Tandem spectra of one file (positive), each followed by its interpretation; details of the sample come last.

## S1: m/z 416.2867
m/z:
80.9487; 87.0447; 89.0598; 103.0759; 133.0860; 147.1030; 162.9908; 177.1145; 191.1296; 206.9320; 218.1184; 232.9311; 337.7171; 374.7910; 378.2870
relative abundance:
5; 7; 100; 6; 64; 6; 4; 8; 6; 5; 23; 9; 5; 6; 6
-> Composition C18H42NO9+; not identified further. (p = 0.99). tR 2.4 min.
Fragment ions: 87.0447: C4H7O2+ | 89.0598: C4H9O2+ | 103.0759: C5H11O2+ | 133.0860: C6H13O3+ | 218.1184: C13H16NO2+

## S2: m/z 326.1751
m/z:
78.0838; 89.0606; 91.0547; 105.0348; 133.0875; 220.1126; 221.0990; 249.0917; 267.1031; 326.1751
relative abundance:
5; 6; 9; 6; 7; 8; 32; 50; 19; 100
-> Composition C20H24NO3+; not identified further. (p = 1.00). tR 2.6 min.
Fragment ions: 91.0547: C7H7+ | 220.1126: C16H14N+ | 249.0917: C17H13O2+ | 267.1031: C17H15O3+ | 326.1751: C20H24NO3+ precursor

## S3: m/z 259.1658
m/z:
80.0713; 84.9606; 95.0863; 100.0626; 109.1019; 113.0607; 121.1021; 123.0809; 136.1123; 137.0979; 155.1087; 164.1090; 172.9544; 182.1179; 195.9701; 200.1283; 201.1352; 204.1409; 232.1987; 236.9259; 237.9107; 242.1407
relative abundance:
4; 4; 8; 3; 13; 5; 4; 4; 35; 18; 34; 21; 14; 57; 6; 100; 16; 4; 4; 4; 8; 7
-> Composition C12H23N2O4+; not identified further. (p = 1.00). tR 3.2 min.
Fragment ions: 95.0863: C7H11+ | 109.1019: C8H13+ | 113.0607: C6H9O2+ | 123.0809: C8H11O+ | 136.1123: C9H14N+ | 182.1179: C10H16NO2+ | 200.1283: C10H18NO3+

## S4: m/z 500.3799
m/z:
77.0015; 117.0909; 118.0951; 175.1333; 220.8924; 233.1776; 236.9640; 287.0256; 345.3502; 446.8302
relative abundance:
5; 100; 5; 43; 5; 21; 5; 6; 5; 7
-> Composition C24H54NO9+; not identified further. Class: Organooxygen compounds. (p = 0.93). tR 3.8 min.
Fragment ions: 117.0909: C6H13O2+ | 175.1333: C9H19O3+ | 233.1776: C15H23NO+•

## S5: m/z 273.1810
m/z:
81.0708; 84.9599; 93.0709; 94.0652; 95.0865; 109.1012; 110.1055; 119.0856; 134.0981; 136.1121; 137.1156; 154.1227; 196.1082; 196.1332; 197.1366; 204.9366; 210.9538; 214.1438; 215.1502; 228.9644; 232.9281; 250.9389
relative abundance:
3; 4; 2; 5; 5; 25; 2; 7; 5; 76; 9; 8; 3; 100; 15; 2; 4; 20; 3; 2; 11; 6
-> Likely formula C13H21NO4 ([M+NH4]+, ion C13H25N2O4+). (p = 0.95). tR 3.9 min.
Fragment ions: 94.0652: C6H8N+ | 95.0865: C7H11+ | 109.1012: C8H13+ | 119.0856: C9H11+ | 136.1121: C9H14N+ | 154.1227: C9H16NO+ | 196.1332: C11H18NO2+ | 214.1438: C11H20NO3+

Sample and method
Source: Zea mays
Mass spectrometer: Q-Exactive
Preparation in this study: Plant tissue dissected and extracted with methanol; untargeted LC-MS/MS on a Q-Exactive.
Extract: methanol
Treatment: untreated control
Material: corn plant tissue
Project: Corn-Bacillus Interaction V
